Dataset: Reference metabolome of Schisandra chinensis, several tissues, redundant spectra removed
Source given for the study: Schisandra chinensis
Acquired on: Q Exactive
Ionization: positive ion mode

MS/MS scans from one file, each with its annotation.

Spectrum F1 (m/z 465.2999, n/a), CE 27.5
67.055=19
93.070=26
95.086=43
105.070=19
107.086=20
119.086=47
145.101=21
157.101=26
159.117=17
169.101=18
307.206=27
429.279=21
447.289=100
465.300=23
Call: Composition C30H41O4+; not identified further. Confidence 1.00.
Assigned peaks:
- 67.055 = C5H7+
- 93.070 = C7H9+
- 95.086 = C7H11+
- 105.070 = C8H9+
- 107.086 = C8H11+
- 119.086 = C9H11+
- 145.101 = C11H13+
- 157.101 = C12H13+
- 159.117 = C12H15+
- 169.101 = C13H13+
- 307.206 = C22H27O+
- 429.279 = C30H37O2+
- 447.289 = C30H39O3+
- 465.300 = C30H41O4+ (precursor)

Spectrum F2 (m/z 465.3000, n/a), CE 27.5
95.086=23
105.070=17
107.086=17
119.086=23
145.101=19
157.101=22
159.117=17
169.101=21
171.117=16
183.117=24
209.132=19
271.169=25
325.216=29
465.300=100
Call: Composition C30H41O4+; not identified further. Confidence 1.00.
Assigned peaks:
- 95.086 = C7H11+
- 105.070 = C8H9+
- 107.086 = C8H11+
- 119.086 = C9H11+
- 145.101 = C11H13+
- 157.101 = C12H13+
- 159.117 = C12H15+
- 169.101 = C13H13+
- 171.117 = C13H15+
- 183.117 = C14H15+
- 209.132 = C16H17+
- 271.169 = C18H23O2+
- 325.216 = C22H29O2+
- 465.300 = C30H41O4+ (precursor)

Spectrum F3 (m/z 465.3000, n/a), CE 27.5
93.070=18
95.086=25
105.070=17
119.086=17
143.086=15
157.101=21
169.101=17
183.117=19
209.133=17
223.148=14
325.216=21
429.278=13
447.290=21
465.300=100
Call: Composition C30H41O4+; not identified further. Confidence 1.00.
Assigned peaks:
- 93.070 = C7H9+
- 95.086 = C7H11+
- 105.070 = C8H9+
- 119.086 = C9H11+
- 143.086 = C11H11+
- 157.101 = C12H13+
- 169.101 = C13H13+
- 183.117 = C14H15+
- 209.133 = C16H17+
- 223.148 = C17H19+
- 325.216 = C22H29O2+
- 429.278 = C30H37O2+
- 447.290 = C30H39O3+
- 465.300 = C30H41O4+ (precursor)

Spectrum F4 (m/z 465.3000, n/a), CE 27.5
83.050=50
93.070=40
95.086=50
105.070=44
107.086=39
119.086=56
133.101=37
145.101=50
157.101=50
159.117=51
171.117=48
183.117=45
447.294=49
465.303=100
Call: Composition C30H41O4+; not identified further. Confidence 1.00.
Assigned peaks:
- 83.050 = C5H7O+
- 93.070 = C7H9+
- 95.086 = C7H11+
- 105.070 = C8H9+
- 107.086 = C8H11+
- 119.086 = C9H11+
- 133.101 = C10H13+
- 145.101 = C11H13+
- 157.101 = C12H13+
- 159.117 = C12H15+
- 171.117 = C13H15+
- 183.117 = C14H15+
- 465.303 = C30H41O4+ (precursor)

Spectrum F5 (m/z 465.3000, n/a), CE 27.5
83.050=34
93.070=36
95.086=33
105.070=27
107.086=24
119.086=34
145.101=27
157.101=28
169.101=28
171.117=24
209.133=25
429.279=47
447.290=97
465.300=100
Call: Composition C30H41O4+; not identified further. Confidence 1.00.
Assigned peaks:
- 83.050 = C5H7O+
- 93.070 = C7H9+
- 95.086 = C7H11+
- 105.070 = C8H9+
- 107.086 = C8H11+
- 119.086 = C9H11+
- 145.101 = C11H13+
- 157.101 = C12H13+
- 169.101 = C13H13+
- 171.117 = C13H15+
- 209.133 = C16H17+
- 429.279 = C30H37O2+
- 447.290 = C30H39O3+
- 465.300 = C30H41O4+ (precursor)

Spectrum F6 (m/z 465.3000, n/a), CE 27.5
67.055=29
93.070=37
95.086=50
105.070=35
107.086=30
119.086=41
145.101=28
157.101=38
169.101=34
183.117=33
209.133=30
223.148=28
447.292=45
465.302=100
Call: Composition C30H41O4+; not identified further. Confidence 1.00.
Assigned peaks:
- 67.055 = C5H7+
- 93.070 = C7H9+
- 95.086 = C7H11+
- 105.070 = C8H9+
- 107.086 = C8H11+
- 119.086 = C9H11+
- 145.101 = C11H13+
- 157.101 = C12H13+
- 169.101 = C13H13+
- 183.117 = C14H15+
- 209.133 = C16H17+
- 223.148 = C17H19+
- 465.302 = C30H41O4+ (precursor)

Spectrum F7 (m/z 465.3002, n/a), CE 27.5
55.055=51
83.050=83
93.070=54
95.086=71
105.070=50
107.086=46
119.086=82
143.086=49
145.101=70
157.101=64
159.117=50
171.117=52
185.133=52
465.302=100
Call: Composition C30H41O4+; not identified further. Confidence 1.00.
Assigned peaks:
- 55.055 = C4H7+
- 83.050 = C5H7O+
- 93.070 = C7H9+
- 95.086 = C7H11+
- 105.070 = C8H9+
- 107.086 = C8H11+
- 119.086 = C9H11+
- 143.086 = C11H11+
- 145.101 = C11H13+
- 157.101 = C12H13+
- 159.117 = C12H15+
- 171.117 = C13H15+
- 185.133 = C14H17+
- 465.302 = C30H41O4+ (precursor)

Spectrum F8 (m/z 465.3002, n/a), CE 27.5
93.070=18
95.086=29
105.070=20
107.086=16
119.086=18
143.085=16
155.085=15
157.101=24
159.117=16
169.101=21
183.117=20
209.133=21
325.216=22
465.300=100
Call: Composition C30H41O4+; not identified further. Confidence 1.00.
Assigned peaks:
- 93.070 = C7H9+
- 95.086 = C7H11+
- 105.070 = C8H9+
- 107.086 = C8H11+
- 119.086 = C9H11+
- 143.085 = C11H11+
- 155.085 = C12H11+
- 157.101 = C12H13+
- 159.117 = C12H15+
- 169.101 = C13H13+
- 183.117 = C14H15+
- 209.133 = C16H17+
- 325.216 = C22H29O2+
- 465.300 = C30H41O4+ (precursor)

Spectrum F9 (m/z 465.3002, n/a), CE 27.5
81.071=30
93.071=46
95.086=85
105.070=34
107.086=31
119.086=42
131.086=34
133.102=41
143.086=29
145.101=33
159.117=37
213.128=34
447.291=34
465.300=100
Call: Composition C30H41O4+; not identified further. Class: Prenol lipids. Confidence 1.00.
Assigned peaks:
- 81.071 = C6H9+
- 93.071 = C7H9+
- 95.086 = C7H11+
- 105.070 = C8H9+
- 107.086 = C8H11+
- 119.086 = C9H11+
- 131.086 = C10H11+
- 133.102 = C10H13+
- 143.086 = C11H11+
- 145.101 = C11H13+
- 159.117 = C12H15+
- 213.128 = C15H17O+
- 447.291 = C30H39O3+
- 465.300 = C30H41O4+ (precursor)

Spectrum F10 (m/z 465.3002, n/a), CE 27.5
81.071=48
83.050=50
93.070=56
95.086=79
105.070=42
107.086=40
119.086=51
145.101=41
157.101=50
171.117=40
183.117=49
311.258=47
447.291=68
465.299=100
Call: Composition C30H41O4+; not identified further. Confidence 1.00.
Assigned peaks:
- 81.071 = C6H9+
- 83.050 = C5H7O+
- 93.070 = C7H9+
- 95.086 = C7H11+
- 105.070 = C8H9+
- 107.086 = C8H11+
- 119.086 = C9H11+
- 145.101 = C11H13+
- 157.101 = C12H13+
- 171.117 = C13H15+
- 183.117 = C14H15+
- 311.258 = C19H35O3+
- 447.291 = C30H39O3+
- 465.299 = C30H41O4+ (precursor)

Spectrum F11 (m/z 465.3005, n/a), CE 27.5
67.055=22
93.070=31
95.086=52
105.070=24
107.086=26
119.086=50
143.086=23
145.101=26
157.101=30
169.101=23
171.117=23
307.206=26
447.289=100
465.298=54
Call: Composition C30H41O4+; not identified further. Confidence 1.00.
Assigned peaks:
- 67.055 = C5H7+
- 93.070 = C7H9+
- 95.086 = C7H11+
- 105.070 = C8H9+
- 107.086 = C8H11+
- 119.086 = C9H11+
- 143.086 = C11H11+
- 145.101 = C11H13+
- 157.101 = C12H13+
- 169.101 = C13H13+
- 171.117 = C13H15+
- 307.206 = C22H27O+
- 447.289 = C30H39O3+
- 465.298 = C30H41O4+ (precursor)

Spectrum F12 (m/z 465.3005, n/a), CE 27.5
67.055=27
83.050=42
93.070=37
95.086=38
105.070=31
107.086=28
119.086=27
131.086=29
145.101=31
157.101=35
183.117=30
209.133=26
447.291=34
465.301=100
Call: Composition C30H41O4+; not identified further. Confidence 1.00.
Assigned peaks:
- 67.055 = C5H7+
- 83.050 = C5H7O+
- 93.070 = C7H9+
- 95.086 = C7H11+
- 105.070 = C8H9+
- 107.086 = C8H11+
- 119.086 = C9H11+
- 131.086 = C10H11+
- 145.101 = C11H13+
- 157.101 = C12H13+
- 183.117 = C14H15+
- 209.133 = C16H17+
- 447.291 = C30H39O3+
- 465.301 = C30H41O4+ (precursor)

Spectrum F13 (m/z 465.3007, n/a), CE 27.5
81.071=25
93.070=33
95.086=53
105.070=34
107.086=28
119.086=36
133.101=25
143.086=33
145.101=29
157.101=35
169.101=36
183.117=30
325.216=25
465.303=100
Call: Composition C30H41O4+; not identified further. Confidence 1.00.
Assigned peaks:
- 81.071 = C6H9+
- 93.070 = C7H9+
- 95.086 = C7H11+
- 105.070 = C8H9+
- 107.086 = C8H11+
- 119.086 = C9H11+
- 133.101 = C10H13+
- 143.086 = C11H11+
- 145.101 = C11H13+
- 157.101 = C12H13+
- 169.101 = C13H13+
- 183.117 = C14H15+
- 325.216 = C22H29O2+
- 465.303 = C30H41O4+ (precursor)

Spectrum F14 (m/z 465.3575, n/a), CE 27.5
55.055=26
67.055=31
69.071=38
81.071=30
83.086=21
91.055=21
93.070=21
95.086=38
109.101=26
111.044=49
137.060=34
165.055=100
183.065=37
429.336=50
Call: Composition C28H49O5+; not identified further. Confidence 0.99.
Assigned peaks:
- 55.055 = C4H7+
- 67.055 = C5H7+
- 69.071 = C5H9+
- 81.071 = C6H9+
- 83.086 = C6H11+
- 91.055 = C7H7+
- 93.070 = C7H9+
- 95.086 = C7H11+
- 109.101 = C8H13+
- 111.044 = C6H7O2+
- 137.060 = C8H9O2+
- 165.055 = C9H9O3+
- 183.065 = C9H11O4+

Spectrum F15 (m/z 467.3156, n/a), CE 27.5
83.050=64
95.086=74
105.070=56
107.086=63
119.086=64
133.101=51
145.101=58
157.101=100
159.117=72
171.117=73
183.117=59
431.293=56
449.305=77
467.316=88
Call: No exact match. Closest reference: Asiatic Acid, CC1CCC2(C(=O)O)CCC3(C)C(=CCC4C5(C)CC(O)C(O)C(C)(CO)C5CCC43C)C2C1C ([M+H-H2O]+ 471.3469), shifted by -4.0313 (-H4). (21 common, 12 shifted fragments) Ion formula C30H43O4+. Treat the relationship as a lead only.
Assigned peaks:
- 95.086 = C7H11+
- 105.070 = C8H9+
- 107.086 = C8H11+
- 119.086 = C9H11+
- 133.101 = C10H13+
- 145.101 = C11H13+
- 157.101 = C12H13+
- 159.117 = C12H15+
- 171.117 = C13H15+
- 183.117 = C14H15+
- 449.305 = C30H41O3+
- 467.316 = C30H43O4+ (precursor)

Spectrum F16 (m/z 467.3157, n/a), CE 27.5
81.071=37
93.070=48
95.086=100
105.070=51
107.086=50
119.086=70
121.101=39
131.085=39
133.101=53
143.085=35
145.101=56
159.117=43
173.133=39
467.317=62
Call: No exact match. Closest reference: Asiatic Acid, CC1CCC2(C(=O)O)CCC3(C)C(=CCC4C5(C)CC(O)C(O)C(C)(CO)C5CCC43C)C2C1C ([M+H-H2O]+ 471.3469), shifted by -4.0313 (-H4). 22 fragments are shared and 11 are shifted. That gives C30H43O4+. The formula is firmer than the structure.
Assigned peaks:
- 81.071 = C6H9+
- 93.070 = C7H9+
- 95.086 = C7H11+
- 105.070 = C8H9+
- 107.086 = C8H11+
- 119.086 = C9H11+
- 121.101 = C9H13+
- 131.085 = C10H11+
- 133.101 = C10H13+
- 143.085 = C11H11+
- 145.101 = C11H13+
- 159.117 = C12H15+
- 173.133 = C13H17+
- 467.317 = C30H43O4+ (precursor)

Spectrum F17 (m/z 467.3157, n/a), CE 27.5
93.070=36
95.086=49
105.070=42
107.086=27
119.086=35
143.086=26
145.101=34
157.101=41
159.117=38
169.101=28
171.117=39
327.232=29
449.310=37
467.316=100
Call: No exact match. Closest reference: Asiatic Acid, CC1CCC2(C(=O)O)CCC3(C)C(=CCC4C5(C)CC(O)C(O)C(C)(CO)C5CCC43C)C2C1C ([M+H-H2O]+ 471.3469), shifted by -4.0313 (-H4). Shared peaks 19, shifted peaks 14. Ion formula C30H43O4+. The link is tentative.
Assigned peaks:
- 93.070 = C7H9+
- 95.086 = C7H11+
- 105.070 = C8H9+
- 107.086 = C8H11+
- 119.086 = C9H11+
- 143.086 = C11H11+
- 145.101 = C11H13+
- 157.101 = C12H13+
- 159.117 = C12H15+
- 169.101 = C13H13+
- 171.117 = C13H15+
- 467.316 = C30H43O4+ (precursor)

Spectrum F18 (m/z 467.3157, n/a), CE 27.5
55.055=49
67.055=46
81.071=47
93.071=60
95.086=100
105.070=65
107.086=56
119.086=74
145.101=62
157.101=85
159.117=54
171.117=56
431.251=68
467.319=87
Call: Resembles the [M+H-H2O]+ spectrum of Asiatic Acid (CC1CCC2(C(=O)O)CCC3(C)C(=CCC4C5(C)CC(O)C(O)C(C)(CO)C5CCC43C)C2C1C, m/z 471.3469); the precursor differs by -H4. (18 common, 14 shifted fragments) That gives C30H43O4+. Treat the relationship as a lead only.
Assigned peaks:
- 55.055 = C4H7+
- 67.055 = C5H7+
- 81.071 = C6H9+
- 93.071 = C7H9+
- 95.086 = C7H11+
- 105.070 = C8H9+
- 107.086 = C8H11+
- 119.086 = C9H11+
- 145.101 = C11H13+
- 157.101 = C12H13+
- 159.117 = C12H15+
- 171.117 = C13H15+
- 467.319 = C30H43O4+ (precursor)

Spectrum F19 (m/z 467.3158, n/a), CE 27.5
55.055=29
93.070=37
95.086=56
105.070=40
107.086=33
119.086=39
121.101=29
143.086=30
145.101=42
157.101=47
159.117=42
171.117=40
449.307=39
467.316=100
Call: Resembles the [M+H-H2O]+ spectrum of Asiatic Acid (CC1CCC2(C(=O)O)CCC3(C)C(=CCC4C5(C)CC(O)C(O)C(C)(CO)C5CCC43C)C2C1C, m/z 471.3469); the precursor differs by -H4. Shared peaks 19, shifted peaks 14. Ion formula C30H43O4+. The scaffold is a hypothesis.
Assigned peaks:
- 55.055 = C4H7+
- 93.070 = C7H9+
- 95.086 = C7H11+
- 105.070 = C8H9+
- 107.086 = C8H11+
- 119.086 = C9H11+
- 121.101 = C9H13+
- 143.086 = C11H11+
- 145.101 = C11H13+
- 157.101 = C12H13+
- 159.117 = C12H15+
- 171.117 = C13H15+
- 449.307 = C30H41O3+
- 467.316 = C30H43O4+ (precursor)

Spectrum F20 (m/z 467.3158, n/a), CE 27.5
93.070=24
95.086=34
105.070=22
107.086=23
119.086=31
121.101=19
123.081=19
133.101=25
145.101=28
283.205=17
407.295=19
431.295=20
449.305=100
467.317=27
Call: Composition C30H43O4+; not identified further. Confidence 1.00.
Assigned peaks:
- 93.070 = C7H9+
- 95.086 = C7H11+
- 105.070 = C8H9+
- 107.086 = C8H11+
- 119.086 = C9H11+
- 121.101 = C9H13+
- 123.081 = C8H11O+
- 133.101 = C10H13+
- 145.101 = C11H13+
- 283.205 = C20H27O+
- 407.295 = C28H39O2+
- 431.295 = C30H39O2+
- 449.305 = C30H41O3+
- 467.317 = C30H43O4+ (precursor)

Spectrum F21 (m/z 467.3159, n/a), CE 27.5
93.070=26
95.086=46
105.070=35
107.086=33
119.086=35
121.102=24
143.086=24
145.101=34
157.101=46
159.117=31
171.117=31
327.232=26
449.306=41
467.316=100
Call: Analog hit: Asiatic Acid | CC1CCC2(C(=O)O)CCC3(C)C(=CCC4C5(C)CC(O)C(O)C(C)(CO)C5CCC43C)C2C1C | [M+H-H2O]+ | delta -4.0313 | -H4. (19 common, 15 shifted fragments) That gives C30H43O4+. The link is tentative.
Assigned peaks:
- 93.070 = C7H9+
- 95.086 = C7H11+
- 105.070 = C8H9+
- 107.086 = C8H11+
- 119.086 = C9H11+
- 121.102 = C9H13+
- 143.086 = C11H11+
- 145.101 = C11H13+
- 157.101 = C12H13+
- 159.117 = C12H15+
- 171.117 = C13H15+
- 449.306 = C30H41O3+
- 467.316 = C30H43O4+ (precursor)

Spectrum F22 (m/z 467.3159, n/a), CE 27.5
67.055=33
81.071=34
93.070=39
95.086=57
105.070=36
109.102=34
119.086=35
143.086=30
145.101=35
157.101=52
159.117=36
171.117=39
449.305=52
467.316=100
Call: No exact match. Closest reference: Asiatic Acid, CC1CCC2(C(=O)O)CCC3(C)C(=CCC4C5(C)CC(O)C(O)C(C)(CO)C5CCC43C)C2C1C ([M+H-H2O]+ 471.3469), shifted by -4.0313 (-H4). 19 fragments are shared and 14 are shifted. Ion formula C30H43O4+. The scaffold is a hypothesis.
Assigned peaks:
- 67.055 = C5H7+
- 81.071 = C6H9+
- 93.070 = C7H9+
- 95.086 = C7H11+
- 105.070 = C8H9+
- 109.102 = C8H13+
- 119.086 = C9H11+
- 143.086 = C11H11+
- 145.101 = C11H13+
- 157.101 = C12H13+
- 159.117 = C12H15+
- 171.117 = C13H15+
- 449.305 = C30H41O3+
- 467.316 = C30H43O4+ (precursor)

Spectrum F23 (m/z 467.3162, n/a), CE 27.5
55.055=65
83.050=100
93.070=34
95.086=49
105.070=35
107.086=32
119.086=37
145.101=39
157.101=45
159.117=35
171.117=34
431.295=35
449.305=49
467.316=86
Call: Composition C30H43O4+; not identified further. Confidence 1.00.
Assigned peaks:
- 55.055 = C4H7+
- 83.050 = C5H7O+
- 93.070 = C7H9+
- 95.086 = C7H11+
- 105.070 = C8H9+
- 107.086 = C8H11+
- 119.086 = C9H11+
- 145.101 = C11H13+
- 157.101 = C12H13+
- 159.117 = C12H15+
- 171.117 = C13H15+
- 431.295 = C30H39O2+
- 449.305 = C30H41O3+
- 467.316 = C30H43O4+ (precursor)

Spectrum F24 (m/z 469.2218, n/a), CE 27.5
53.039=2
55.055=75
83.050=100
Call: Not annotated.

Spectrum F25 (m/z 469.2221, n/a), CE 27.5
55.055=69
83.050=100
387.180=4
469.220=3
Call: Unknown.

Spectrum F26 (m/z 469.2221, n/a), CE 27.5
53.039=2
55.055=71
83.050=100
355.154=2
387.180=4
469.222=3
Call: No annotation.

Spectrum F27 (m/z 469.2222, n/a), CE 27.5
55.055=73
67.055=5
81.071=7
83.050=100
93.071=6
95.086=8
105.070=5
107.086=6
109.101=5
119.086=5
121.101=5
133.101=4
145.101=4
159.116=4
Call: Composition C27H33O7+; not identified further. Confidence 0.97.
Assigned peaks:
- 55.055 = C4H7+
- 67.055 = C5H7+
- 81.071 = C6H9+
- 83.050 = C5H7O+
- 93.071 = C7H9+
- 95.086 = C7H11+
- 105.070 = C8H9+
- 107.086 = C8H11+
- 109.101 = C8H13+
- 119.086 = C9H11+
- 121.101 = C9H13+
- 133.101 = C10H13+
- 145.101 = C11H13+

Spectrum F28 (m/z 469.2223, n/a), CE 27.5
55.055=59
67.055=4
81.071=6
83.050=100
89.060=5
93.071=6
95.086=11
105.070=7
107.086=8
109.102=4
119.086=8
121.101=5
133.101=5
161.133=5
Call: Composition C27H33O7+; not identified further. Confidence 0.97.
Assigned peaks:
- 55.055 = C4H7+
- 67.055 = C5H7+
- 81.071 = C6H9+
- 83.050 = C5H7O+
- 93.071 = C7H9+
- 95.086 = C7H11+
- 105.070 = C8H9+
- 107.086 = C8H11+
- 109.102 = C8H13+
- 119.086 = C9H11+
- 121.101 = C9H13+
- 133.101 = C10H13+
- 161.133 = C12H17+

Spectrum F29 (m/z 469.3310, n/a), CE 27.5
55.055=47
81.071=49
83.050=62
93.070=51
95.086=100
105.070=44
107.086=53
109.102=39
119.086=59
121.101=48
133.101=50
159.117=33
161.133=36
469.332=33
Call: Ion C30H45O4+, likely [M+H]+ of C30H44O4; structure open. Class: Prenol lipids. Confidence 0.82.
Assigned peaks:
- 55.055 = C4H7+
- 81.071 = C6H9+
- 83.050 = C5H7O+
- 93.070 = C7H9+
- 95.086 = C7H11+
- 105.070 = C8H9+
- 107.086 = C8H11+
- 109.102 = C8H13+
- 119.086 = C9H11+
- 121.101 = C9H13+
- 133.101 = C10H13+
- 159.117 = C12H15+
- 161.133 = C12H17+
- 469.332 = C30H45O4+ (precursor)

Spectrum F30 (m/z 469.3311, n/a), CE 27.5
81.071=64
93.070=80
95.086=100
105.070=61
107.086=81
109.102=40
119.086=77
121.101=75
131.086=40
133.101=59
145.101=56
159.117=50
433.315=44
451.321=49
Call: Ion C30H45O4+, likely [M+H]+ of C30H44O4; structure open. Class: Prenol lipids. Confidence 0.83.
Assigned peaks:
- 81.071 = C6H9+
- 93.070 = C7H9+
- 95.086 = C7H11+
- 105.070 = C8H9+
- 107.086 = C8H11+
- 109.102 = C8H13+
- 119.086 = C9H11+
- 121.101 = C9H13+
- 131.086 = C10H11+
- 133.101 = C10H13+
- 145.101 = C11H13+
- 159.117 = C12H15+
- 451.321 = C30H43O3+
